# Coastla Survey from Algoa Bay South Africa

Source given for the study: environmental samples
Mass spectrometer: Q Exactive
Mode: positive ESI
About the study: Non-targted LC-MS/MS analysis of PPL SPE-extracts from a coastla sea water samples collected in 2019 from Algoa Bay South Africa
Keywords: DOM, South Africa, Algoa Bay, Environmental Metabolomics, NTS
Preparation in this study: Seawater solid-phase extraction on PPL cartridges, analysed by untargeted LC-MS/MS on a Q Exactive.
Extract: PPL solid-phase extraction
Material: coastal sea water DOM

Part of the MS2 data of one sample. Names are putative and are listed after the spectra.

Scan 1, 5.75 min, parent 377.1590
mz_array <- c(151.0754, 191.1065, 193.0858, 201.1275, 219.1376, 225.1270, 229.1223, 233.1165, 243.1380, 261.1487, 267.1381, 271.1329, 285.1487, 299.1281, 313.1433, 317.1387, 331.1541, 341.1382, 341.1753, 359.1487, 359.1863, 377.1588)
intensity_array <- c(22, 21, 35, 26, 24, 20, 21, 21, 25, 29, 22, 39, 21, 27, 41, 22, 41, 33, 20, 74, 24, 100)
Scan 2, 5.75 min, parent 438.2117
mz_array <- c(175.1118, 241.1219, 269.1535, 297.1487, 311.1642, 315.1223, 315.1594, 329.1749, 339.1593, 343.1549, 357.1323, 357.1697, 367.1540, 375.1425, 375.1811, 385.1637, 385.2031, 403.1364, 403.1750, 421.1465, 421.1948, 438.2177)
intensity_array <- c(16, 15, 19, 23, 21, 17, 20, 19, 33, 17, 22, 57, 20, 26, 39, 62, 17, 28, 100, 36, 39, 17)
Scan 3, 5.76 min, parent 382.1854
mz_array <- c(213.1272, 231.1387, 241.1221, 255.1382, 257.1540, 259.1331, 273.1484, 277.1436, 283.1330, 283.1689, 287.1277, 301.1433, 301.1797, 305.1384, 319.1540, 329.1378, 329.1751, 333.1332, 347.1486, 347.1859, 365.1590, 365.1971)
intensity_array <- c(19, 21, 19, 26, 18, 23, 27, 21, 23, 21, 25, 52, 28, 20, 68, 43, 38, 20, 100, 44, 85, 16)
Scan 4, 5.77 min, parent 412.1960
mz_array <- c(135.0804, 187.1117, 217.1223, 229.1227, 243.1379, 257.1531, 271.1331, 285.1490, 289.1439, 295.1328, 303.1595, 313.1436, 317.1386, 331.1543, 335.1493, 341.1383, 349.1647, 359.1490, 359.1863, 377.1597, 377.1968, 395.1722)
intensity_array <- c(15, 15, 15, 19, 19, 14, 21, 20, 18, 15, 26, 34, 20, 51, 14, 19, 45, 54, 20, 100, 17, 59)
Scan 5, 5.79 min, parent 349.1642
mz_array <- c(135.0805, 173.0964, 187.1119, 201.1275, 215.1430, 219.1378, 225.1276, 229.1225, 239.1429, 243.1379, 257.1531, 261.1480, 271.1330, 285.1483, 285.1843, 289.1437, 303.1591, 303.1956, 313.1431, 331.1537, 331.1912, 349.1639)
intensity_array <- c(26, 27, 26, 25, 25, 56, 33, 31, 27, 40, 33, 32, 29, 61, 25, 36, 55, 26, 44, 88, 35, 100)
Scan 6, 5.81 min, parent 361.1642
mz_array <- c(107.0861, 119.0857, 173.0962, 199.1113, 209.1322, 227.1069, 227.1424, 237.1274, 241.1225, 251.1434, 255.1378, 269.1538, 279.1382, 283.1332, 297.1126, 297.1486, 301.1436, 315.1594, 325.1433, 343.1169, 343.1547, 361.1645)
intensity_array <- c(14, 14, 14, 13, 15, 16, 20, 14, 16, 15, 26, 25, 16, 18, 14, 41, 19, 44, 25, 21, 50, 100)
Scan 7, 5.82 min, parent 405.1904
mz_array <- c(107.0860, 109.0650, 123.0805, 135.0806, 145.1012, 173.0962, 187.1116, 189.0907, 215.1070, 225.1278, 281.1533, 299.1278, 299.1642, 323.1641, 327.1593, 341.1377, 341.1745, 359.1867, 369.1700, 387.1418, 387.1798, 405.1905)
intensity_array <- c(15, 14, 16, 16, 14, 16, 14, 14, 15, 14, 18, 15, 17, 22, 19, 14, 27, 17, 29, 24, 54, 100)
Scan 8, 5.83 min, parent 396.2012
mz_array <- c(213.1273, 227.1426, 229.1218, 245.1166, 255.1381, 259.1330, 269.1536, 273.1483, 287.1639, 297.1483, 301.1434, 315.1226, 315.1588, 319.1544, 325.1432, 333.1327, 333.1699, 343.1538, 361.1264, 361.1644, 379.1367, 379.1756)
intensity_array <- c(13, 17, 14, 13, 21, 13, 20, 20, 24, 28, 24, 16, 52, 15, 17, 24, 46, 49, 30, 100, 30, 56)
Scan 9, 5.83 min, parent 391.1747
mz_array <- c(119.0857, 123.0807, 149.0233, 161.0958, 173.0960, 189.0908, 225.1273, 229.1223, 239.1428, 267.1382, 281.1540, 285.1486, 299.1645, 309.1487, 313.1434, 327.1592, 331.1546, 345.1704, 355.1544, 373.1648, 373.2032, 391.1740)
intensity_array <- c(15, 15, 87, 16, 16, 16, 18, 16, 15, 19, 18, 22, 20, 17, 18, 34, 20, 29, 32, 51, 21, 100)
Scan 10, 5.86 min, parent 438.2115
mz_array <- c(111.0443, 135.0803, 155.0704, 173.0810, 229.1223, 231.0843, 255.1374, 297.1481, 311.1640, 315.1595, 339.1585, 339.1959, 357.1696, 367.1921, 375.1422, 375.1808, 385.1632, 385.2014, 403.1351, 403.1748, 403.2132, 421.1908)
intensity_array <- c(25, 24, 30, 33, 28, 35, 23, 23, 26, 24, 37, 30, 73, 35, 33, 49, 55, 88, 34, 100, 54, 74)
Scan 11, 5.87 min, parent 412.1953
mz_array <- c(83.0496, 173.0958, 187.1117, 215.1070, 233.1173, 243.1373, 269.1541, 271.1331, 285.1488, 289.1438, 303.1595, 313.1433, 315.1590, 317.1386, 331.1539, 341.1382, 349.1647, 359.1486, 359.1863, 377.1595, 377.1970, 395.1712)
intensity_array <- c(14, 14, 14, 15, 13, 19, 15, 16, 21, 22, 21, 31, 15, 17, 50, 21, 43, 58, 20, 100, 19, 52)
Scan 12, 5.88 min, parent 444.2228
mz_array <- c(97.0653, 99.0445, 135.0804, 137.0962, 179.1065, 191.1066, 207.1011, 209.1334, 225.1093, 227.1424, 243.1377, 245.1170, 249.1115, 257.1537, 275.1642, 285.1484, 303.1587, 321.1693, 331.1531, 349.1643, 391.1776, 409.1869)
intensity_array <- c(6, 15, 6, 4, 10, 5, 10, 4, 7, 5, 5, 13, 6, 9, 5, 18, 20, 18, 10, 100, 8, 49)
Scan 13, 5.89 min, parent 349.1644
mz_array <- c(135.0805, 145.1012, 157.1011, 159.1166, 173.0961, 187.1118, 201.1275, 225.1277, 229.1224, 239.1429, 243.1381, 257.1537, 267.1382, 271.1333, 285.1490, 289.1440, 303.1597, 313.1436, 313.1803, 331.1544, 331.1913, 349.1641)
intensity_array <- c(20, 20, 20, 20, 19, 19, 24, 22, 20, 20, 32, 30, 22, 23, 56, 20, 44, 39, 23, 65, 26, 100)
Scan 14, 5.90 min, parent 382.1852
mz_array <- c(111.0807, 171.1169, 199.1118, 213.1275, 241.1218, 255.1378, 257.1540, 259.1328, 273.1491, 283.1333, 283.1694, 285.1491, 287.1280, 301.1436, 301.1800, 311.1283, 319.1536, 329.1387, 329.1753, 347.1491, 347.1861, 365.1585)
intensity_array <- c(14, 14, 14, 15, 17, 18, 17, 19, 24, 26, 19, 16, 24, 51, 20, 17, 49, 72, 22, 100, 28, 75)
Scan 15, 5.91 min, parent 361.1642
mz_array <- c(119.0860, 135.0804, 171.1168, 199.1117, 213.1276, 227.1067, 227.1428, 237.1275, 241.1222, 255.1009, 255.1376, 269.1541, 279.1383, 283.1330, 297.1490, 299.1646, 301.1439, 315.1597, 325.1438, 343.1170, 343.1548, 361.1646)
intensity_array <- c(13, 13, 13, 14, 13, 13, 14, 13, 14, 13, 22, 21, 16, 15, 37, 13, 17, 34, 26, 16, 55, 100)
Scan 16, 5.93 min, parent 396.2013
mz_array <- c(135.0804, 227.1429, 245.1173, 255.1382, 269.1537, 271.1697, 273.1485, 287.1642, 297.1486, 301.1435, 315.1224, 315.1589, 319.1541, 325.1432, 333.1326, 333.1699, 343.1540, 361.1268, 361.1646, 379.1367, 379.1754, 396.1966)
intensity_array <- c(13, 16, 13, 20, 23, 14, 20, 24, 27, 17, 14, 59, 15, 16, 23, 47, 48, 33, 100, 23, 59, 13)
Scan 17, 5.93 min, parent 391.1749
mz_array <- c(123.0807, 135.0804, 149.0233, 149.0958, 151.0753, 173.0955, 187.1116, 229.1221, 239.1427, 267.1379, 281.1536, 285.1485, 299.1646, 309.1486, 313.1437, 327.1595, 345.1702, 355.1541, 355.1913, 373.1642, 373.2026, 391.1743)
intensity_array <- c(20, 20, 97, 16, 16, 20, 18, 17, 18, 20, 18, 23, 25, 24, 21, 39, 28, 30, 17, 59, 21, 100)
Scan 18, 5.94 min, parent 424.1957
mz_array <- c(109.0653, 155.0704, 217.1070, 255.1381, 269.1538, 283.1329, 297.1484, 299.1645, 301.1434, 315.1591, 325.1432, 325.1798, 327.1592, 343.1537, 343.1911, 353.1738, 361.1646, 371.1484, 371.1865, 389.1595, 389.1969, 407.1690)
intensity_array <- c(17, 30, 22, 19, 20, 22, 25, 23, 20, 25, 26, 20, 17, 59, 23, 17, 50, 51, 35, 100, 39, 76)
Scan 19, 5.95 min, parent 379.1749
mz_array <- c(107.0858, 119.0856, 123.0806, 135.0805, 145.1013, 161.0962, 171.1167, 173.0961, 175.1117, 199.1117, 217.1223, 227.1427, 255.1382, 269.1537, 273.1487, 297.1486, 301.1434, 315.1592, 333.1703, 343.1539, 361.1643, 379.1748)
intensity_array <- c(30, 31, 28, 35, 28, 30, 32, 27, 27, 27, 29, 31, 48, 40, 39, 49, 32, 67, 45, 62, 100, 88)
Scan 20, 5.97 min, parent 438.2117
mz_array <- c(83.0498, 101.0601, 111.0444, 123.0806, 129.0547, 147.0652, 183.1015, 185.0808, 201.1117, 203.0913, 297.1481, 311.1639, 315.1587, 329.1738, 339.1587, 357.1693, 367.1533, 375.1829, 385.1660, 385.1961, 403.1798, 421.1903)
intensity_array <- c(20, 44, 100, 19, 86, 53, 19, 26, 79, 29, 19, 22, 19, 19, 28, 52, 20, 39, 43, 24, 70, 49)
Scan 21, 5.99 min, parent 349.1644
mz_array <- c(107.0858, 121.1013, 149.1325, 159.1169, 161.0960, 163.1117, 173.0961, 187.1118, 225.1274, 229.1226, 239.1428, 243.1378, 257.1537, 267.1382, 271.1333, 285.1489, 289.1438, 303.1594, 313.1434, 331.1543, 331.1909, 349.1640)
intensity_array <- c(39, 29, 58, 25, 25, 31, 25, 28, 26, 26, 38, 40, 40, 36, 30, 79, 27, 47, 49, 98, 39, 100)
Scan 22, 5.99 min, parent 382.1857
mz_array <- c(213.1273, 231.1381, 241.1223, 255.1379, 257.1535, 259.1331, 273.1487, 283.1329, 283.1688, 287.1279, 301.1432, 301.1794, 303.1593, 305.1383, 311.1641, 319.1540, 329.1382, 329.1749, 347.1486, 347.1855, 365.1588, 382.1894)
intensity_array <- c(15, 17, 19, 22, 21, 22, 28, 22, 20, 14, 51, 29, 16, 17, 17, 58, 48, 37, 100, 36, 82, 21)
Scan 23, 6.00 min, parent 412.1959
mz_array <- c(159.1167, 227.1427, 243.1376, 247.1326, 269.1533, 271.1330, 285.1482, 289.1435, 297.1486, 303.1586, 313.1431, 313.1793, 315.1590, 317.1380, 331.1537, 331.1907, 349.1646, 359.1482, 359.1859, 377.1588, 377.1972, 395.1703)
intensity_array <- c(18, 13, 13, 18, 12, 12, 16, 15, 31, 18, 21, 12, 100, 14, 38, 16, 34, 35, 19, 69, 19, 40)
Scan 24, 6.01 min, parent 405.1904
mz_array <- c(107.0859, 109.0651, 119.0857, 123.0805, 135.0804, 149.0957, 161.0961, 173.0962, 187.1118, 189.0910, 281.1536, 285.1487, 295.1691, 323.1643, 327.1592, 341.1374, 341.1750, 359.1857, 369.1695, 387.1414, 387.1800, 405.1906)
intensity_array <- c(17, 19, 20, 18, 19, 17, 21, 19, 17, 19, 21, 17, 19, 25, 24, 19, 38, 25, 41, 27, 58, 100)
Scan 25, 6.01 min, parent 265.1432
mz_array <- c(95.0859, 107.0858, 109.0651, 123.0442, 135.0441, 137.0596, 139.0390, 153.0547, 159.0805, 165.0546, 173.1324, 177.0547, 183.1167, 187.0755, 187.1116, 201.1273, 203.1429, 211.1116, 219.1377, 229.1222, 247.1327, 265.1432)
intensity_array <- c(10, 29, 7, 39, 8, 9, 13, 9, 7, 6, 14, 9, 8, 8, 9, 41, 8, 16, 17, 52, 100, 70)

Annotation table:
1 (377.1590): The ion is C20H25O7+.
Peaks:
377.1588 C20H25O7+ precursor
359.1487 C20H23O6+ loss of H2O
341.1382 C20H21O5+ loss of 2 H2O
331.1541 C19H23O5+ loss of CH2O2
317.1387 C18H21O5+ loss of C2H4O2
313.1433 C19H21O4+ loss of CH2O2 + H2O
299.1281 C18H19O4+ loss of C2H6O3
285.1487 C18H21O3+ loss of C2H4O4
271.1329 C17H19O3+ loss of C3H6O4
267.1381 C18H19O2+ loss of C2H6O5
261.1487 C16H21O3+ loss of C4H4O4
243.1380 C16H19O2+ loss of C4H6O5
229.1223 C15H17O2+ loss of C5H8O5
225.1270 C16H17O+ loss of C4H8O6
219.1376 C14H19O2+ loss of C6H6O5
201.1275 C14H17O+ loss of C6H8O6
193.0858 C11H13O3+ loss of C9H12O4
191.1065 C12H15O2+ loss of C8H10O5
151.0754 C9H11O2+
2 (438.2117): Likely formula C22H28O8 ([M+NH4]+, ion C22H32NO8+).
Peaks:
438.2177 C22H32NO8+ precursor
403.1750 C22H27O7+ loss of H2O + NH3
375.1811 C21H27O6+ loss of CH5NO2
367.1540 C22H23O5+ loss of H9NO3
357.1697 C21H25O5+ loss of CH7NO3
343.1549 C20H23O5+ loss of C2H9NO3
339.1593 C21H23O4+ loss of CH9NO4
329.1749 C20H25O4+ loss of C2H7NO4
315.1594 C19H23O4+ loss of C3H9NO4
311.1642 C20H23O3+ loss of C2H9NO5
297.1487 C19H21O3+ loss of C3H11NO5
269.1535 C18H21O2+ loss of C4H11NO6
241.1219 C16H17O2+ loss of C6H15NO6
175.1118 C12H15O+
3 (382.1854): Likely formula C19H24O7 ([M+NH4]+, ion C19H28NO7+).
Peaks:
365.1590 C19H25O7+ loss of NH3
347.1486 C19H23O6+ loss of H2O + NH3
333.1332 C18H21O6+ loss of CH7NO
319.1540 C18H23O5+ loss of CH5NO2
305.1384 C17H21O5+ loss of C2H7NO2
301.1433 C18H21O4+ loss of CH7NO3
287.1277 C17H19O4+ loss of C2H9NO3
283.1330 C18H19O3+ loss of CH9NO4
277.1436 C16H21O4+ loss of C3H7NO3
273.1484 C17H21O3+ loss of C2H7NO4
259.1331 C16H19O3+ loss of C3H9NO4
257.1540 C17H21O2+ loss of C2H7NO5
255.1382 C17H19O2+ loss of C2H9NO5
241.1221 C16H17O2+ loss of C3H11NO5
231.1387 C15H19O2+ loss of C4H9NO5
213.1272 C15H17O+ loss of C4H11NO6
4 (412.1960): Likely formula C20H26O8 ([M+NH4]+, ion C20H30NO8+).
Peaks:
377.1597 C20H25O7+ loss of H2O + NH3
359.1490 C20H23O6+ loss of 2 H2O + NH3
349.1647 C19H25O6+ loss of CH5NO2
341.1383 C20H21O5+ loss of H9NO3
335.1493 C18H23O6+ loss of C2H7NO2
331.1543 C19H23O5+ loss of CH7NO3
317.1386 C18H21O5+ loss of C2H9NO3
313.1436 C19H21O4+ loss of CH9NO4
303.1595 C18H23O4+ loss of C2H7NO4
295.1328 C19H19O3+ loss of CH11NO5
289.1439 C17H21O4+ loss of C3H9NO4
285.1490 C18H21O3+ loss of C2H9NO5
271.1331 C17H19O3+ loss of C3H11NO5
257.1531 C17H21O2+ loss of C3H9NO6
243.1379 C16H19O2+ loss of C4H11NO6
229.1227 C15H17O2+ loss of C5H13NO6
217.1223 C14H17O2+ loss of C6H13NO6
187.1117 C13H15O+
135.0804 C9H11O+
5 (349.1642): The ion is C19H25O6+. Estimated probability 1.00.
Peaks:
349.1639 C19H25O6+ precursor
331.1537 C19H23O5+ loss of H2O
313.1431 C19H21O4+ loss of 2 H2O
303.1591 C18H23O4+ loss of CH2O2
289.1437 C17H21O4+ loss of C2H4O2
285.1483 C18H21O3+ loss of CH2O2 + H2O
271.1330 C17H19O3+ loss of C2H6O3
261.1480 C16H21O3+ loss of C3H4O3
257.1531 C17H21O2+ loss of C2H4O4
243.1379 C16H19O2+ loss of C3H6O4
239.1429 C17H19O+ loss of C2H6O5
229.1225 C15H17O2+ loss of C4H8O4
225.1276 C16H17O+ loss of C3H8O5
219.1378 C14H19O2+ loss of C5H6O4
215.1430 C15H19O+ loss of C4H6O5
201.1275 C14H17O+ loss of C5H8O5
187.1119 C13H15O+ loss of C6H10O5
173.0964 C12H13O+ loss of C7H12O5
135.0805 C9H11O+
6 (361.1642): The ion is C20H25O6+.
Peaks:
361.1645 C20H25O6+ precursor
343.1547 C20H23O5+ loss of H2O
325.1433 C20H21O4+ loss of 2 H2O
315.1594 C19H23O4+ loss of CH2O2
301.1436 C18H21O4+ loss of C2H4O2
297.1486 C19H21O3+ loss of CH2O2 + H2O
297.1126 C18H17O4+ loss of C2H8O2
283.1332 C18H19O3+ loss of C2H6O3
279.1382 C19H19O2+ loss of CH6O4
269.1538 C18H21O2+ loss of C2H4O4
255.1378 C17H19O2+ loss of C3H6O4
251.1434 C18H19O+ loss of C2H6O5
241.1225 C16H17O2+ loss of C4H8O4
237.1274 C17H17O+ loss of C3H8O5
227.1424 C16H19O+ loss of C4H6O5
227.1069 C15H15O2+ loss of C5H10O4
209.1322 C16H17+ loss of C4H8O6
199.1113 C14H15O+ loss of C6H10O5
173.0962 C12H13O+ loss of C8H12O5
119.0857 C9H11+
107.0861 C8H11+
7 (405.1904): Likely formula C22H28O7 ([M+H]+, ion C22H29O7+). Estimated probability 0.82.
Peaks:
405.1905 C22H29O7+ precursor
387.1798 C22H27O6+ loss of H2O
369.1700 C22H25O5+ loss of 2 H2O
359.1867 C21H27O5+ loss of CH2O2
341.1745 C21H25O4+ loss of CH2O2 + H2O
327.1593 C20H23O4+ loss of C2H6O3
323.1641 C21H23O3+ loss of CH6O4
299.1642 C19H23O3+ loss of C3H6O4
299.1278 C18H19O4+ loss of C4H10O3
281.1533 C19H21O2+ loss of C3H8O5
225.1278 C16H17O+ loss of C6H12O6
215.1070 C14H15O2+ loss of C8H14O5
189.0907 C12H13O2+
187.1116 C13H15O+
173.0962 C12H13O+
145.1012 C11H13+
135.0806 C9H11O+
123.0805 C8H11O+
109.0650 C7H9O+
107.0860 C8H11+
8 (396.2012): Likely formula C20H26O7 ([M+NH4]+, ion C20H30NO7+). Estimated probability 0.97.
Peaks:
379.1756 C20H27O7+ loss of NH3
361.1644 C20H25O6+ loss of H2O + NH3
343.1538 C20H23O5+ loss of 2 H2O + NH3
333.1699 C19H25O5+ loss of CH5NO2
325.1432 C20H21O4+ loss of H9NO3
319.1544 C18H23O5+ loss of C2H7NO2
315.1588 C19H23O4+ loss of CH7NO3
315.1226 C18H19O5+ loss of C2H11NO2
301.1434 C18H21O4+ loss of C2H9NO3
297.1483 C19H21O3+ loss of CH9NO4
287.1639 C18H23O3+ loss of C2H7NO4
273.1483 C17H21O3+ loss of C3H9NO4
269.1536 C18H21O2+ loss of C2H9NO5
259.1330 C16H19O3+ loss of C4H11NO4
255.1381 C17H19O2+ loss of C3H11NO5
229.1218 C15H17O2+ loss of C5H13NO5
227.1426 C16H19O+ loss of C4H11NO6
213.1273 C15H17O+ loss of C5H13NO6
9 (391.1747): The ion is C21H27O7+. Estimated probability 1.00.
Peaks:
391.1740 C21H27O7+ precursor
373.1648 C21H25O6+ loss of H2O
355.1544 C21H23O5+ loss of 2 H2O
345.1704 C20H25O5+ loss of CH2O2
331.1546 C19H23O5+ loss of C2H4O2
327.1592 C20H23O4+ loss of CH2O2 + H2O
313.1434 C19H21O4+ loss of C2H6O3
309.1487 C20H21O3+ loss of CH6O4
299.1645 C19H23O3+ loss of C2H4O4
285.1486 C18H21O3+ loss of C3H6O4
281.1540 C19H21O2+ loss of C2H6O5
267.1382 C18H19O2+ loss of C3H8O5
239.1428 C17H19O+ loss of C4H8O6
229.1223 C15H17O2+ loss of C6H10O5
225.1273 C16H17O+ loss of C5H10O6
189.0908 C12H13O2+
173.0960 C12H13O+
161.0958 C11H13O+
149.0233 C8H5O3+
123.0807 C8H11O+
119.0857 C9H11+
10 (438.2115): Likely formula C22H28O8 ([M+NH4]+, ion C22H32NO8+).
Peaks:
403.1748 C22H27O7+ loss of H2O + NH3
375.1808 C21H27O6+ loss of CH5NO2
357.1696 C21H25O5+ loss of CH7NO3
315.1595 C19H23O4+ loss of C3H9NO4
311.1640 C20H23O3+ loss of C2H9NO5
297.1481 C19H21O3+ loss of C3H11NO5
255.1374 C17H19O2+ loss of C5H13NO6
229.1223 C15H17O2+
173.0810 C8H13O4+
155.0704 C8H11O3+
135.0803 C9H11O+
111.0443 C6H7O2+
11 (412.1953): Likely formula C20H26O8 ([M+NH4]+, ion C20H30NO8+).
Peaks:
395.1712 C20H27O8+ loss of NH3
377.1595 C20H25O7+ loss of H2O + NH3
359.1486 C20H23O6+ loss of 2 H2O + NH3
349.1647 C19H25O6+ loss of CH5NO2
341.1382 C20H21O5+ loss of H9NO3
331.1539 C19H23O5+ loss of CH7NO3
317.1386 C18H21O5+ loss of C2H9NO3
315.1590 C19H23O4+ loss of CH7NO4
313.1433 C19H21O4+ loss of CH9NO4
303.1595 C18H23O4+ loss of C2H7NO4
289.1438 C17H21O4+ loss of C3H9NO4
285.1488 C18H21O3+ loss of C2H9NO5
271.1331 C17H19O3+ loss of C3H11NO5
269.1541 C18H21O2+ loss of C2H9NO6
233.1173 C14H17O3+ loss of C6H13NO5
215.1070 C14H15O2+ loss of C6H15NO6
187.1117 C13H15O+
173.0958 C12H13O+
83.0496 C5H7O+
12 (444.2228): Likely formula C21H30O9 ([M+NH4]+, ion C21H34NO9+). Estimated probability 0.97.
Peaks:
409.1869 C21H29O8+ loss of H2O + NH3
349.1643 C19H25O6+ loss of C2H9NO3
321.1693 C18H25O5+ loss of C3H9NO4
303.1587 C18H23O4+ loss of C3H11NO5
285.1484 C18H21O3+ loss of C3H13NO6
275.1642 C17H23O3+ loss of C4H11NO6
243.1377 C16H19O2+
209.1334 C16H17+
207.1011 C12H15O3+
191.1066 C12H15O2+
179.1065 C11H15O2+
137.0962 C9H13O+
135.0804 C9H11O+
99.0445 C5H7O2+
97.0653 C6H9O+
13 (349.1644): The ion is C19H25O6+.
Peaks:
349.1641 C19H25O6+ precursor
331.1544 C19H23O5+ loss of H2O
313.1436 C19H21O4+ loss of 2 H2O
303.1597 C18H23O4+ loss of CH2O2
289.1440 C17H21O4+ loss of C2H4O2
285.1490 C18H21O3+ loss of CH2O2 + H2O
271.1333 C17H19O3+ loss of C2H6O3
267.1382 C18H19O2+ loss of CH6O4
257.1537 C17H21O2+ loss of C2H4O4
243.1381 C16H19O2+ loss of C3H6O4
239.1429 C17H19O+ loss of C2H6O5
229.1224 C15H17O2+ loss of C4H8O4
225.1277 C16H17O+ loss of C3H8O5
201.1275 C14H17O+ loss of C5H8O5
187.1118 C13H15O+ loss of C6H10O5
173.0961 C12H13O+ loss of C7H12O5
159.1166 C12H15+ loss of C7H10O6
157.1011 C12H13+ loss of C7H12O6
145.1012 C11H13+
135.0805 C9H11O+
14 (382.1852): Likely formula C19H24O7 ([M+NH4]+, ion C19H28NO7+). Estimated probability 0.95.
Peaks:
347.1491 C19H23O6+ loss of H2O + NH3
329.1387 C19H21O5+ loss of 2 H2O + NH3
319.1536 C18H23O5+ loss of CH5NO2
311.1283 C19H19O4+ loss of H9NO3
301.1436 C18H21O4+ loss of CH7NO3
287.1280 C17H19O4+ loss of C2H9NO3
285.1491 C18H21O3+ loss of CH7NO4
283.1333 C18H19O3+ loss of CH9NO4
273.1491 C17H21O3+ loss of C2H7NO4
259.1328 C16H19O3+ loss of C3H9NO4
257.1540 C17H21O2+ loss of C2H7NO5
255.1378 C17H19O2+ loss of C2H9NO5
241.1218 C16H17O2+ loss of C3H11NO5
213.1275 C15H17O+ loss of C4H11NO6
199.1118 C14H15O+ loss of C5H13NO6
171.1169 C13H15+
111.0807 C7H11O+
15 (361.1642): The ion is C20H25O6+. Estimated probability 1.00.
Peaks:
361.1646 C20H25O6+ precursor
343.1548 C20H23O5+ loss of H2O
325.1438 C20H21O4+ loss of 2 H2O
315.1597 C19H23O4+ loss of CH2O2
301.1439 C18H21O4+ loss of C2H4O2
299.1646 C19H23O3+ loss of CH2O3
297.1490 C19H21O3+ loss of CH2O2 + H2O
283.1330 C18H19O3+ loss of C2H6O3
279.1383 C19H19O2+ loss of CH6O4
269.1541 C18H21O2+ loss of C2H4O4
255.1376 C17H19O2+ loss of C3H6O4
241.1222 C16H17O2+ loss of C4H8O4
237.1275 C17H17O+ loss of C3H8O5
227.1428 C16H19O+ loss of C4H6O5
227.1067 C15H15O2+ loss of C5H10O4
213.1276 C15H17O+ loss of C5H8O5
199.1117 C14H15O+ loss of C6H10O5
171.1168 C13H15+ loss of C7H10O6
135.0804 C9H11O+
119.0860 C9H11+
16 (396.2013): Likely formula C20H26O7 ([M+NH4]+, ion C20H30NO7+).
Peaks:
379.1754 C20H27O7+ loss of NH3
361.1646 C20H25O6+ loss of H2O + NH3
343.1540 C20H23O5+ loss of 2 H2O + NH3
333.1699 C19H25O5+ loss of CH5NO2
325.1432 C20H21O4+ loss of H9NO3
319.1541 C18H23O5+ loss of C2H7NO2
315.1589 C19H23O4+ loss of CH7NO3
315.1224 C18H19O5+ loss of C2H11NO2
301.1435 C18H21O4+ loss of C2H9NO3
297.1486 C19H21O3+ loss of CH9NO4
287.1642 C18H23O3+ loss of C2H7NO4
273.1485 C17H21O3+ loss of C3H9NO4
271.1697 C18H23O2+ loss of C2H7NO5
269.1537 C18H21O2+ loss of C2H9NO5
255.1382 C17H19O2+ loss of C3H11NO5
245.1173 C15H17O3+ loss of C5H13NO4
227.1429 C16H19O+ loss of C4H11NO6
135.0804 C9H11O+
17 (391.1749): The ion is C21H27O7+.
Peaks:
391.1743 C21H27O7+ precursor
373.1642 C21H25O6+ loss of H2O
355.1541 C21H23O5+ loss of 2 H2O
345.1702 C20H25O5+ loss of CH2O2
327.1595 C20H23O4+ loss of CH2O2 + H2O
313.1437 C19H21O4+ loss of C2H6O3
309.1486 C20H21O3+ loss of CH6O4
299.1646 C19H23O3+ loss of C2H4O4
285.1485 C18H21O3+ loss of C3H6O4
281.1536 C19H21O2+ loss of C2H6O5
267.1379 C18H19O2+ loss of C3H8O5
239.1427 C17H19O+ loss of C4H8O6
229.1221 C15H17O2+ loss of C6H10O5
187.1116 C13H15O+
173.0955 C12H13O+
151.0753 C9H11O2+
149.0958 C10H13O+
149.0233 C8H5O3+
135.0804 C9H11O+
123.0807 C8H11O+
18 (424.1957): Likely formula C21H26O8 ([M+NH4]+, ion C21H30NO8+).
Peaks:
389.1595 C21H25O7+ loss of H2O + NH3
361.1646 C20H25O6+ loss of CH5NO2
343.1537 C20H23O5+ loss of CH7NO3
327.1592 C20H23O4+ loss of CH7NO4
325.1432 C20H21O4+ loss of CH9NO4
315.1591 C19H23O4+ loss of C2H7NO4
301.1434 C18H21O4+ loss of C3H9NO4
299.1645 C19H23O3+ loss of C2H7NO5
297.1484 C19H21O3+ loss of C2H9NO5
283.1329 C18H19O3+ loss of C3H11NO5
269.1538 C18H21O2+ loss of C3H9NO6
255.1381 C17H19O2+ loss of C4H11NO6
217.1070 C10H17O5+
155.0704 C8H11O3+
109.0653 C7H9O+
19 (379.1749): The ion is C20H27O7+. Estimated probability 1.00.
Peaks:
379.1748 C20H27O7+ precursor
361.1643 C20H25O6+ loss of H2O
343.1539 C20H23O5+ loss of 2 H2O
333.1703 C19H25O5+ loss of CH2O2
315.1592 C19H23O4+ loss of CH2O2 + H2O
301.1434 C18H21O4+ loss of C2H6O3
297.1486 C19H21O3+ loss of CH6O4
273.1487 C17H21O3+ loss of C3H6O4
269.1537 C18H21O2+ loss of C2H6O5
255.1382 C17H19O2+ loss of C3H8O5
227.1427 C16H19O+ loss of C4H8O6
217.1223 C14H17O2+ loss of C6H10O5
199.1117 C14H15O+ loss of C6H12O6
175.1117 C12H15O+
173.0961 C12H13O+
171.1167 C13H15+
161.0962 C11H13O+
145.1013 C11H13+
135.0805 C9H11O+
123.0806 C8H11O+
119.0856 C9H11+
107.0858 C8H11+
20 (438.2117): Likely formula C22H28O8 ([M+NH4]+, ion C22H32NO8+).
Peaks:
385.1660 C22H25O6+ loss of 2 H2O + NH3
357.1693 C21H25O5+ loss of CH7NO3
339.1587 C21H23O4+ loss of CH9NO4
315.1587 C19H23O4+ loss of C3H9NO4
311.1639 C20H23O3+ loss of C2H9NO5
297.1481 C19H21O3+ loss of C3H11NO5
203.0913 C9H15O5+
201.1117 C10H17O4+
185.0808 C9H13O4+
183.1015 C10H15O3+
147.0652 C6H11O4+
129.0547 C6H9O3+
123.0806 C8H11O+
111.0444 C6H7O2+
101.0601 C5H9O2+
83.0498 C5H7O+
Possible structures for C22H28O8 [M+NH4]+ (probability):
Castaneiolide, CCCCCC1CC2=C(C(=O)OC2=O)C(O)C(O)(CCCC)CC2=C1C(=O)OC2=O, p=42%
CC1CC12C(=O)C1=C(C(=O)C2O)C2(C)CCCC(C)(CC(=O)O)C2C(O)C1OC=O, p=15%
CCCCCC1CC2=C(C(=O)OC2=O)C(O)C(O)C(CCCC)C2=C1C(=O)OC2=O, p=13%
something else, p=30%
21 (349.1644): The ion is C19H25O6+. Estimated probability 1.00.
Peaks:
349.1640 C19H25O6+ precursor
331.1543 C19H23O5+ loss of H2O
313.1434 C19H21O4+ loss of 2 H2O
303.1594 C18H23O4+ loss of CH2O2
289.1438 C17H21O4+ loss of C2H4O2
285.1489 C18H21O3+ loss of CH2O2 + H2O
271.1333 C17H19O3+ loss of C2H6O3
267.1382 C18H19O2+ loss of CH6O4
257.1537 C17H21O2+ loss of C2H4O4
243.1378 C16H19O2+ loss of C3H6O4
239.1428 C17H19O+ loss of C2H6O5
229.1226 C15H17O2+ loss of C4H8O4
225.1274 C16H17O+ loss of C3H8O5
187.1118 C13H15O+ loss of C6H10O5
173.0961 C12H13O+ loss of C7H12O5
163.1117 C11H15O+ loss of C8H10O5
161.0960 C11H13O+ loss of C8H12O5
159.1169 C12H15+ loss of C7H10O6
149.1325 C11H17+
121.1013 C9H13+
107.0858 C8H11+
22 (382.1857): Likely formula C19H24O7 ([M+NH4]+, ion C19H28NO7+).
Peaks:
382.1894 C19H28NO7+ precursor
347.1486 C19H23O6+ loss of H2O + NH3
329.1382 C19H21O5+ loss of 2 H2O + NH3
319.1540 C18H23O5+ loss of CH5NO2
305.1383 C17H21O5+ loss of C2H7NO2
303.1593 C18H23O4+ loss of CH5NO3
301.1432 C18H21O4+ loss of CH7NO3
287.1279 C17H19O4+ loss of C2H9NO3
283.1329 C18H19O3+ loss of CH9NO4
273.1487 C17H21O3+ loss of C2H7NO4
259.1331 C16H19O3+ loss of C3H9NO4
257.1535 C17H21O2+ loss of C2H7NO5
255.1379 C17H19O2+ loss of C2H9NO5
241.1223 C16H17O2+ loss of C3H11NO5
231.1381 C15H19O2+ loss of C4H9NO5
213.1273 C15H17O+ loss of C4H11NO6
23 (412.1959): Likely formula C20H26O8 ([M+NH4]+, ion C20H30NO8+). Estimated probability 0.94.
Peaks:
395.1703 C20H27O8+ loss of NH3
349.1646 C19H25O6+ loss of CH5NO2
331.1537 C19H23O5+ loss of CH7NO3
317.1380 C18H21O5+ loss of C2H9NO3
315.1590 C19H23O4+ loss of CH7NO4
313.1431 C19H21O4+ loss of CH9NO4
297.1486 C19H21O3+ loss of CH9NO5
289.1435 C17H21O4+ loss of C3H9NO4
285.1482 C18H21O3+ loss of C2H9NO5
271.1330 C17H19O3+ loss of C3H11NO5
269.1533 C18H21O2+ loss of C2H9NO6
247.1326 C15H19O3+ loss of C5H11NO5
243.1376 C16H19O2+ loss of C4H11NO6
227.1427 C16H19O+ loss of C4H11NO7
159.1167 C12H15+
24 (405.1904): Likely formula C22H28O7 ([M+H]+, ion C22H29O7+). Estimated probability 0.85.
Peaks:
405.1906 C22H29O7+ precursor
387.1800 C22H27O6+ loss of H2O
369.1695 C22H25O5+ loss of 2 H2O
359.1857 C21H27O5+ loss of CH2O2
341.1750 C21H25O4+ loss of CH2O2 + H2O
327.1592 C20H23O4+ loss of C2H6O3
323.1643 C21H23O3+ loss of CH6O4
295.1691 C20H23O2+ loss of C2H6O5
285.1487 C18H21O3+ loss of C4H8O4
281.1536 C19H21O2+ loss of C3H8O5
189.0910 C12H13O2+
187.1118 C13H15O+
173.0962 C12H13O+
161.0961 C11H13O+
149.0957 C10H13O+
135.0804 C9H11O+
123.0805 C8H11O+
119.0857 C9H11+
109.0651 C7H9O+
107.0859 C8H11+
25 (265.1432): The ion is C15H21O4+. Likely class: Prenol lipids.
Peaks:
265.1432 C15H21O4+ precursor
247.1327 C15H19O3+ loss of H2O
229.1222 C15H17O2+ loss of 2 H2O
219.1377 C14H19O2+ loss of CH2O2
211.1116 C15H15O+ loss of 3 H2O
203.1429 C14H19O+ loss of CH2O3
201.1273 C14H17O+ loss of CH2O2 + H2O
187.1116 C13H15O+ loss of C2H6O3
187.0755 C12H11O2+ loss of C3H10O2
183.1167 C14H15+ loss of CH6O4
177.0547 C10H9O3+ loss of C5H12O
173.1324 C13H17+ loss of C2H4O4
165.0546 C9H9O3+ loss of C6H12O
159.0805 C11H11O+ loss of C4H10O3
153.0547 C8H9O3+ loss of C7H12O
139.0390 C7H7O3+ loss of C8H14O
137.0596 C8H9O2+ loss of C7H12O2
135.0441 C8H7O2+ loss of C7H14O2
123.0442 C7H7O2+ loss of C8H14O2
109.0651 C7H9O+ loss of C8H12O3
107.0858 C8H11+ loss of C7H10O4
95.0859 C7H11+ loss of C8H10O4
